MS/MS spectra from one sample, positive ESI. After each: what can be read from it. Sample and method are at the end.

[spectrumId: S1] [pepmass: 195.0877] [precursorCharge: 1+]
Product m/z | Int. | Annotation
195.088 | 100 | C8H11N4O2+ (precursor)
178.061 | 9 | C8H8N3O2+
173.092 | 1 | 
167.093 | 24 | C7H11N4O+
166.061 | 3 | C7H8N3O2+
156.077 | 1 | 
154.047 | 1 | 
150.066 | 13 | C7H8N3O+
138.066 | 16 | C6H8N3O+
136.048 | 1 | 
134.070 | 1 | 
129.102 | 1 | 
128.071 | 6 | C6H10NO2+
127.086 | 1 | 
122.071 | 21 | C6H8N3+
110.071 | 15 | C5H8N3+
95.060 | 1 | C5H7N2+
84.081 | 2 | C5H10N+
84.044 | 1 | 
83.060 | 1 | 
82.065 | 2 | C5H8N+
82.053 | 4 | 
81.045 | 1 | 
74.024 | 1 | 
72.081 | 1 | 
70.065 | 1 | C4H8N+
70.029 | 2 | C3H4NO+
Interpretation: Composition C8H11N4O2+; not identified further. Likely class: Carboxylic acids and derivatives. RT = 37 s

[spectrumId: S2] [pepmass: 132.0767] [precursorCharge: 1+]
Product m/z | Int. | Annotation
132.076 | 27 | C4H10N3O2+ (precursor)
114.055 | 2 | 
90.055 | 50 | C3H8NO2+
86.096 | 7 | 
86.060 | 100 | 
68.050 | 25 | 
Interpretation: Level 2: Creatine | C4H9N3O2 | [M+H]+ | CN(CC(=O)O)C(=N)N. Belongs to Carboxylic acids and derivatives. RT = 38 s

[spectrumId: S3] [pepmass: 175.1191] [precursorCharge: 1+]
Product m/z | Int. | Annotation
175.119 | 85 | C6H15N4O2+ (precursor)
158.092 | 23 | C6H12N3O2+
157.108 | 5 | C6H13N4O+
130.097 | 24 | C5H12N3O+
129.102 | 2 | 
116.070 | 66 | C5H10NO2+ from *CCCC(N)C(=O)O
115.087 | 5 | C5H11N2O+
112.087 | 7 | C5H10N3+
112.076 | 32 | 
84.081 | 4 | 
72.081 | 8 | C4H10N+
70.065 | 100 | C4H8N+
60.056 | 68 | 
Interpretation: Arginine, C6H14N4O2, [M+H]+, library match (level 2). SMILES N=C(N)NCCCC(N)C(=O)O. (Carboxylic acids and derivatives). RT = 38 s

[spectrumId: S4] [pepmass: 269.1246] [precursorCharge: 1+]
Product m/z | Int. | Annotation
269.125 | 25 | C11H17N4O4+ (precursor)
251.114 | 5 | 
223.119 | 10 | C10H15N4O2+
210.087 | 3 | C9H12N3O3+ from *CCC(=O)NC(Cc1cnc[nH]1)C(=O)O
164.082 | 3 | C8H10N3O+
156.077 | 87 | C6H10N3O2+ from *NC(Cc1cnc[nH]1)C(=O)O
136.076 | 3 | 
133.069 | 2 | 
132.065 | 3 | 
127.086 | 4 | 
115.086 | 3 | 
114.055 | 12 | C5H8NO2+ from *C(=O)CCNC(C)=O
110.071 | 100 | C5H8N3+ histidine immonium
95.060 | 3 | C5H7N2+
72.045 | 4 | C3H6NO+
70.065 | 4 | 
Interpretation: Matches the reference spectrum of N-Acetyl-L-carnosine. Formula C11H16N4O4, ion [M+H]+, structure CC(=O)NCCC(=O)NC(Cc1cnc[nH]1)C(=O)O. Belongs to Organic acids and derivatives / Peptidomimetics. RT = 39 s

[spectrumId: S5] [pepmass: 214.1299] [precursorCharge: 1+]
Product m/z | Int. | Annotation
214.130 | 77 | C8H16N5O2+ (precursor)
197.104 | 16 | C8H13N4O2+
172.108 | 3 | 
168.113 | 4 | 
167.118 | 3 | 
155.081 | 100 | C7H11N2O2+
154.097 | 6 | C7H12N3O+
128.951 | 3 | 
127.086 | 17 | C6H11N2O+
115.087 | 8 | C5H11N2O+
98.060 | 4 | C5H8NO+
85.040 | 2 | 
84.081 | 3 | 
72.081 | 3 | 
70.065 | 5 | C4H8N+
60.056 | 5 | 
Interpretation: Likely formula C8H15N5O2 ([M+H]+, ion C8H16N5O2+). Likely class: Carboxylic acids and derivatives. RT = 39 s.
Chance of each structure for C8H15N5O2 [M+H]+: 2-[3-[(2S)-3,6-dioxopiperazin-2-yl]propyl]guanidine, NC(N)=NCCCC1NC(=O)CNC1=O (0.46); not listed (0.54)

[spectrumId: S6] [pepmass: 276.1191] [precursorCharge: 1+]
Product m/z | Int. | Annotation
276.119 | 100 | C10H18N3O6+ (precursor)
259.144 | 2 | 
258.108 | 9 | C10H16N3O5+
240.098 | 3 | C10H14N3O4+
230.114 | 2 | C9H16N3O4+
228.098 | 2 | C9H14N3O4+
189.123 | 5 | C8H17N2O3+
186.087 | 5 | C7H12N3O3+
184.072 | 2 | C7H10N3O3+
172.071 | 2 | C6H10N3O3+
170.056 | 8 | C6H8N3O3+
159.077 | 2 | C6H11N2O3+
147.076 | 4 | C5H11N2O3+
147.044 | 4 | C9H7O2+
145.061 | 5 | C5H9N2O3+
143.118 | 4 | C7H15N2O+
141.066 | 2 | C6H9N2O2+
136.076 | 13 | C8H10NO+
132.102 | 9 | C6H14NO2+
132.077 | 8 | C4H10N3O2+
130.086 | 2 | C6H12NO2+
130.050 | 3 | C5H8NO3+
129.102 | 11 | C6H13N2O+
119.049 | 7 | C8H7O+
117.066 | 4 | C4H9N2O2+
116.070 | 2 | 
114.066 | 8 | C4H8N3O+
98.060 | 4 | C5H8NO+
91.054 | 2 | C7H7+
90.055 | 7 | C3H8NO2+
86.096 | 16 | C5H12N+
84.081 | 11 | C5H10N+
84.045 | 2 | C4H6NO+
74.071 | 3 | 
70.065 | 2 | C4H8N+
60.045 | 6 | C2H6NO+
Interpretation: Tentative composition C10H18N3O6+. RT = 39 s

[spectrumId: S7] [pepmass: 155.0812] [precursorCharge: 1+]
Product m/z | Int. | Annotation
155.081 | 100 | C7H11N2O2+ (precursor)
127.086 | 17 | C6H11N2O+
114.066 | 2 | 
113.964 | 2 | 
113.034 | 1 | 
100.024 | 1 | 
99.092 | 5 | C5H11N2+
98.060 | 3 | C5H8NO+
85.040 | 3 | C3H5N2O+
82.065 | 6 | C5H8N+
72.937 | 1 | 
70.065 | 18 | C4H8N+
Interpretation: Composition C7H11N2O2+; not identified further. Likely class: Carboxylic acids and derivatives. May be an in-source fragment. RT = 40 s

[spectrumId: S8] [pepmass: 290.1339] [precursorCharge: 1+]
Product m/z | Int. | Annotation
273.119 | 18 | 
272.126 | 13 | 
258.109 | 4 | C10H16N3O5+
254.113 | 5 | C11H16N3O4+
245.124 | 6 | 
244.129 | 7 | C10H18N3O4+
226.119 | 52 | C10H16N3O3+
191.066 | 16 | C6H11N2O5+
187.108 | 8 | C8H15N2O3+
176.103 | 4 | C6H14N3O3+
175.119 | 45 | 
175.107 | 14 | C7H15N2O3+
173.140 | 19 | 
173.056 | 37 | C6H9N2O4+
158.092 | 16 | C6H12N3O2+
158.056 | 6 | C5H8N3O3+
157.097 | 5 | C7H13N2O2+
145.061 | 46 | C5H9N2O3+
129.102 | 38 | C6H13N2O+
127.050 | 33 | C5H7N2O2+
118.086 | 63 | C5H12NO2+
117.066 | 5 | C4H9N2O2+
116.070 | 12 | C5H10NO2+
115.087 | 7 | C5H11N2O+
112.087 | 4 | C5H10N3+
100.039 | 7 | C4H6NO2+
99.055 | 6 | C4H7N2O+
88.039 | 8 | C3H6NO2+
84.081 | 5 | C5H10N+
84.045 | 7 | C4H6NO+
74.024 | 5 | C2H4NO2+
72.081 | 100 | C4H10N+
70.065 | 21 | C4H8N+
70.029 | 26 | C3H4NO+
60.056 | 6 | 
55.055 | 4 | C4H7+
Interpretation: Likely formula C11H19N3O6 ([M+H]+, ion C11H20N3O6+). RT = 41 s.
Chance of each structure for C11H19N3O6 [M+H]+: Asp-Gly-Val, CC(C)C(NC(=O)CNC(=O)C(N)CC(=O)O)C(=O)O (0.14); CC(C)C(NC(=O)CNC(=O)CC(N)C(=O)O)C(=O)O (in silico) (0.04); not listed (0.82)

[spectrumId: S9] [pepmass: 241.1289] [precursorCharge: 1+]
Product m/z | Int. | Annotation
241.129 | 100 | C10H17N4O3+ (precursor)
224.103 | 12 | C10H14N3O3+
223.120 | 1 | 
212.103 | 4 | C9H14N3O3+
197.140 | 7 | C9H17N4O+
194.092 | 2 | C9H12N3O2+
180.112 | 6 | C9H14N3O+
179.129 | 2 | C9H15N4+
178.097 | 2 | 
170.092 | 36 | C7H12N3O2+ from *NC(Cc1cncn1C)C(=O)O
168.113 | 6 | C8H14N3O+
156.077 | 5 | 
153.066 | 12 | C7H9N2O2+ from *C(Cc1cncn1C)C(=O)O
152.045 | 1 | 
150.103 | 5 | C8H12N3+
136.087 | 1 | C7H10N3+
136.076 | 1 | 
135.055 | 1 | 
126.102 | 19 | C6H12N3+
124.087 | 8 | C6H10N3+
120.081 | 4 | 
115.087 | 3 | 
114.066 | 3 | 
110.071 | 7 | C5H8N3+ histidine immonium
109.076 | 43 | C6H9N2+
97.076 | 3 | C5H9N2+ from *Cc1cncn1C
96.068 | 4 | 
95.060 | 4 | C5H7N2+ from *Cc1cncn1C
86.096 | 1 | 
84.081 | 2 | 
84.045 | 1 | 
83.060 | 1 | 
72.045 | 1 | C3H6NO+
70.065 | 4 | 
59.061 | 1 | C2H7N2+
58.066 | 2 | C3H8N+
Interpretation: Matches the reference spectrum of Anserine. Formula C10H16N4O3, ion [M+H]+, structure Cn1cncc1CC(NC(=O)CCN)C(=O)O. (Organic acids and derivatives > Peptidomimetics). RT = 41 s

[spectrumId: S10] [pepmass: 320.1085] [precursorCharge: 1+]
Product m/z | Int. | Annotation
320.109 | 12 | C11H18N3O8+ (precursor)
302.098 | 10 | C11H16N3O7+
284.088 | 14 | C11H14N3O6+
256.093 | 16 | C10H14N3O5+
245.076 | 10 | C9H13N2O6+
238.082 | 22 | C10H12N3O4+
217.082 | 17 | C8H13N2O5+
205.082 | 23 | C7H13N2O5+
199.071 | 5 | C8H11N2O4+
191.066 | 9 | C6H11N2O5+
187.108 | 15 | C8H15N2O3+
187.071 | 18 | C7H11N2O4+
184.072 | 12 | C7H10N3O3+
182.045 | 7 | C8H8NO4+
173.056 | 32 | C6H9N2O4+
170.045 | 21 | C7H8NO4+
159.076 | 6 | C6H11N2O3+
155.045 | 4 | C6H7N2O3+
148.060 | 100 | C5H10NO4+
145.061 | 40 | C5H9N2O3+
141.102 | 5 | C7H13N2O+
141.066 | 5 | C6H9N2O2+
134.045 | 4 | C4H8NO4+
132.066 | 13 | C5H10NO3+
130.050 | 55 | C5H8NO3+
128.070 | 6 | C6H10NO2+
127.050 | 45 | C5H7N2O2+
117.066 | 5 | C4H9N2O2+
102.055 | 49 | C4H8NO2+
100.039 | 8 | C4H6NO2+
99.055 | 12 | C4H7N2O+
88.039 | 5 | C3H6NO2+
84.044 | 42 | C4H6NO+
76.040 | 4 | C2H6NO2+
74.024 | 7 | C2H4NO2+
70.029 | 28 | C3H4NO+
Interpretation: Likely formula C11H17N3O8 ([M+H]+, ion C11H18N3O8+). RT = 42 s.
Chance of each structure for C11H17N3O8 [M+H]+: Asp-Gly-Glu, NC(CC(=O)O)C(=O)NCC(=O)NC(CCC(=O)O)C(=O)O (0.26); NC(CC(=O)NCC(=O)NC(CCC(=O)O)C(=O)O)C(=O)O (in silico) (0.04); not listed (0.70)

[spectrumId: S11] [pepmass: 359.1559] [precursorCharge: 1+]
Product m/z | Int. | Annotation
359.156 | 7 | C14H23N4O7+ (precursor)
341.144 | 3 | 
323.136 | 3 | 
295.141 | 3 | 
270.109 | 3 | 
252.098 | 7 | C11H14N3O4+
244.130 | 3 | 
224.103 | 17 | C10H14N3O3+
213.050 | 6 | C8H9N2O5+
187.108 | 100 | C8H15N2O3+
173.092 | 3 | 
173.056 | 2 | 
155.081 | 3 | 
155.045 | 4 | 
147.076 | 2 | 
145.061 | 7 | C5H9N2O3+
132.066 | 7 | C5H10NO3+
127.087 | 7 | C6H11N2O+
127.050 | 4 | 
116.071 | 3 | 
114.066 | 2 | 
90.055 | 2 | 
86.060 | 2 | 
70.065 | 80 | C4H8N+
Interpretation: Likely formula C14H22N4O7 ([M+H]+, ion C14H23N4O7+). Likely class: Polypeptides. RT = 43 s.
Chance of each structure for C14H22N4O7 [M+H]+: CC(NC(=O)C1CCCN1C(=O)CNC(=O)C(N)CC(=O)O)C(=O)O (in silico) (0.20); not listed (0.80)

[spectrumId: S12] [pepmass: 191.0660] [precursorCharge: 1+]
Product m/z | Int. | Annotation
191.066 | 22 | C6H11N2O5+ (precursor)
173.056 | 3 | 
156.029 | 3 | 
145.061 | 84 | C5H9N2O3+
134.045 | 6 | C4H8NO4+
127.050 | 4 | 
116.034 | 4 | C4H6NO3+
110.024 | 5 | C5H4NO2+
88.039 | 15 | C3H6NO2+
76.039 | 84 | C2H6NO2+
74.024 | 38 | C2H4NO2+
70.029 | 100 | C3H4NO+
Interpretation: Composition C6H11N2O5+; not identified further. Likely class: Carboxylic acids and derivatives. May be an in-source fragment. RT = 43 s

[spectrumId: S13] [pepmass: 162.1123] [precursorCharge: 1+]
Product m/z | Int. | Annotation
162.112 | 100 | C7H16NO3+ (precursor)
144.065 | 1 | 
130.050 | 2 | 
120.065 | 9 | C4H10NO3+
116.070 | 2 | C5H10NO2+
103.039 | 22 | C4H7O3+
102.091 | 5 | C5H12NO+
102.055 | 4 | C4H8NO2+
98.060 | 2 | C5H8NO+
85.028 | 5 | C4H5O2+
84.044 | 2 | C4H6NO+
74.060 | 7 | C3H8NO+
70.065 | 1 | 
60.081 | 17 | C3H10N+
56.050 | 1 | C3H6N+
Interpretation: Composition C7H16NO3+; not identified further. RT = 43 s

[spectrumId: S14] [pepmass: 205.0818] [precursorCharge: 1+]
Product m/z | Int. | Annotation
205.082 | 37 | C7H13N2O5+ (precursor)
188.055 | 11 | C7H10NO5+
187.107 | 17 | 
187.071 | 8 | C7H11N2O4+
170.081 | 8 | 
170.045 | 7 | C7H8NO4+
159.076 | 100 | C6H11N2O3+
148.060 | 7 | C5H10NO4+
146.961 | 2 | 
146.045 | 4 | 
145.061 | 4 | C5H9N2O3+
142.086 | 6 | 
142.050 | 20 | C6H8NO3+
141.102 | 14 | 
141.066 | 8 | C6H9N2O2+
130.050 | 43 | C5H8NO3+
128.951 | 7 | 
128.070 | 10 | C6H10NO2+
124.039 | 2 | 
116.034 | 3 | 
114.055 | 4 | 
113.071 | 8 | C5H9N2O+
102.055 | 5 | C4H8NO2+
100.039 | 3 | 
98.060 | 4 | 
90.055 | 94 | C3H8NO2+
88.039 | 14 | C3H6NO2+
84.081 | 2 | 
84.044 | 25 | C4H6NO+
82.065 | 5 | C5H8N+
76.039 | 15 | C2H6NO2+
74.024 | 38 | C2H4NO2+
70.065 | 3 | 
70.029 | 73 | C3H4NO+
60.045 | 6 | C2H6NO+
Interpretation: Composition C7H13N2O5+; not identified further. May be an in-source fragment of S10. RT = 44 s

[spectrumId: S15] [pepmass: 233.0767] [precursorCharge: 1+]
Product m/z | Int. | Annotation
233.077 | 6 | C8H13N2O6+ (precursor)
215.103 | 2 | 
215.070 | 3 | 
197.055 | 5 | C8H9N2O4+
191.066 | 72 | C6H11N2O5+
187.107 | 49 | 
187.072 | 6 | C7H11N2O4+
173.092 | 4 | 
173.056 | 17 | C6H9N2O4+
170.081 | 6 | 
169.097 | 2 | 
169.061 | 13 | C7H9N2O3+
158.045 | 91 | C6H8NO4+
145.061 | 86 | C5H9N2O3+
144.066 | 2 | 
141.102 | 7 | 
141.066 | 9 | C6H9N2O2+
130.050 | 48 | C5H8NO3+
128.070 | 17 | C6H10NO2+
128.034 | 3 | 
127.050 | 10 | C5H7N2O2+
118.086 | 23 | C5H12NO2+
116.034 | 6 | C4H6NO3+
102.055 | 2 | 
99.055 | 11 | C4H7N2O+
99.007 | 3 | 
88.039 | 92 | C3H6NO2+
84.044 | 3 | 
76.039 | 64 | C2H6NO2+
74.024 | 18 | C2H4NO2+
72.081 | 41 | C4H10N+
70.065 | 3 | 
70.029 | 100 | C3H4NO+
60.045 | 8 | C2H6NO+
Interpretation: Likely formula C8H12N2O6 ([M+H]+, ion C8H13N2O6+). Likely class: Carboxylic acids and derivatives. RT = 44 s.
Chance of each structure for C8H12N2O6 [M+H]+: 3-acetamido-4-(carboxymethylamino)-4-oxobutanoic acid, CC(=O)NC(CC(=O)O)C(=O)NCC(=O)O (0.20); CC(=O)NC(CC(=O)NCC(=O)O)C(=O)O (in silico) (0.11); not listed (0.69)

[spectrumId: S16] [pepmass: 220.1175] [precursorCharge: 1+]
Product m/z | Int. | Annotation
220.118 | 39 | C9H18NO5+ (precursor)
202.107 | 38 | C9H16NO4+
184.097 | 24 | C9H14NO3+
174.112 | 4 | C8H16NO3+
166.086 | 3 | C9H12NO2+
160.097 | 2 | C7H14NO3+ from *CNC(=O)C(O)C(C)(C)CO
142.086 | 5 | C7H12NO2+
130.050 | 5 | 
124.076 | 12 | C7H10NO+
116.034 | 16 | C4H6NO3+ from *C(=O)NCCC(=O)O
103.075 | 7 | C5H11O2+ from *C(O)C(C)(C)CO
98.024 | 6 | C4H4NO2+
95.049 | 3 | C6H7O+
90.055 | 100 | C3H8NO2+
86.096 | 3 | C5H12N+
85.065 | 6 | C5H9O+
84.044 | 4 | 
73.029 | 3 | C3H5O2+
72.045 | 9 | C3H6NO+
70.029 | 3 | C3H4NO+
69.070 | 3 | C5H9+
67.055 | 2 | C5H7+
59.050 | 2 | C3H7O+
57.070 | 2 | C4H9+
Interpretation: Neutral formula C9H17NO5 ([M+H]+); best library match pantothenic acid, SMILES CC(C)(CO)C(O)C(=O)NCCC(=O)O. Compound class: Organic oxygen compounds > Organooxygen compounds. RT = 44 s

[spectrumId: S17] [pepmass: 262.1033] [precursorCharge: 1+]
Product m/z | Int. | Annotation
262.105 | 19 | C9H16N3O6+ (precursor)
245.114 | 5 | 
244.093 | 18 | C9H14N3O5+
226.083 | 15 | C9H12N3O4+
216.098 | 8 | C8H14N3O4+
215.912 | 10 | 
205.082 | 9 | C7H13N2O5+
199.108 | 8 | 
199.072 | 4 | 
198.087 | 62 | C8H12N3O3+
191.066 | 4 | C6H11N2O5+
187.071 | 8 | C7H11N2O4+
173.056 | 100 | C6H9N2O4+
159.076 | 17 | C6H11N2O3+
156.029 | 4 | 
155.045 | 7 | C6H7N2O3+
147.112 | 9 | C6H15N2O2+
147.076 | 48 | C5H11N2O3+
145.061 | 95 | C5H9N2O3+
130.086 | 5 | C6H12NO2+
130.050 | 9 | C5H8NO3+
129.102 | 5 | C6H13N2O+
129.066 | 8 | C5H9N2O2+
128.034 | 12 | C5H6NO3+
127.050 | 70 | C5H7N2O2+
117.066 | 16 | C4H9N2O2+
101.071 | 18 | C4H9N2O+
100.039 | 19 | C4H6NO2+
99.055 | 12 | C4H7N2O+
90.055 | 75 | C3H8NO2+
88.039 | 7 | C3H6NO2+
84.081 | 13 | C5H10N+
84.045 | 13 | C4H6NO+
74.024 | 13 | C2H4NO2+
70.029 | 54 | C3H4NO+
56.050 | 5 | C3H6N+
Interpretation: Likely formula C9H15N3O6 ([M+H]+, ion C9H16N3O6+). RT = 46 s.
Chance of each structure for C9H15N3O6 [M+H]+: CC(NC(=O)CNC(=O)CC(N)C(=O)O)C(=O)O (in silico) (0.07); Asp-Gly-Ala, CC(NC(=O)CNC(=O)C(N)CC(=O)O)C(=O)O (0.05); not listed (0.88)

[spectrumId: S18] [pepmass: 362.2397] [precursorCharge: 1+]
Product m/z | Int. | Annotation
362.240 | 35 | C15H32N5O5+ (precursor)
275.207 | 2 | 
234.143 | 3 | 
216.134 | 15 | C9H18N3O3+
199.108 | 2 | 
198.124 | 5 | C9H16N3O2+
191.066 | 5 | C6H11N2O5+
171.113 | 2 | 
147.113 | 17 | C6H15N2O2+
132.066 | 4 | C5H10NO3+
130.086 | 14 | C6H12NO2+
130.050 | 3 | 
129.102 | 100 | C6H13N2O+
128.071 | 3 | 
102.055 | 2 | 
84.081 | 25 | C5H10N+
Interpretation: Likely formula C15H31N5O5 ([M+H]+, ion C15H32N5O5+). Likely class: Polypeptides. RT = 50 s.
Chance of each structure for C15H31N5O5 [M+H]+: seryllysyllysine, NCCCCC(NC(=O)C(CCCCN)NC(=O)C(N)CO)C(=O)O (0.46); lysylseryllysine, NCCCCC(N)C(=O)NC(CO)C(=O)NC(CCCCN)C(=O)O (0.06); not listed (0.48)

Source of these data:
Species: Paenibacillus alvei
MS platform: Q Exactive
Study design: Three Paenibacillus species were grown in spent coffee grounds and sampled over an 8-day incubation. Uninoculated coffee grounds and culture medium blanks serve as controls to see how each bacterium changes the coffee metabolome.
This injection: material: spent coffee grounds; extract: methanol-water 1:1; method: C18 positive mode Q Exactive; treatment: inoculated with Paenibacillus; time: 8 days
Dataset: Paenibacillus in spent coffee grounds
Accession: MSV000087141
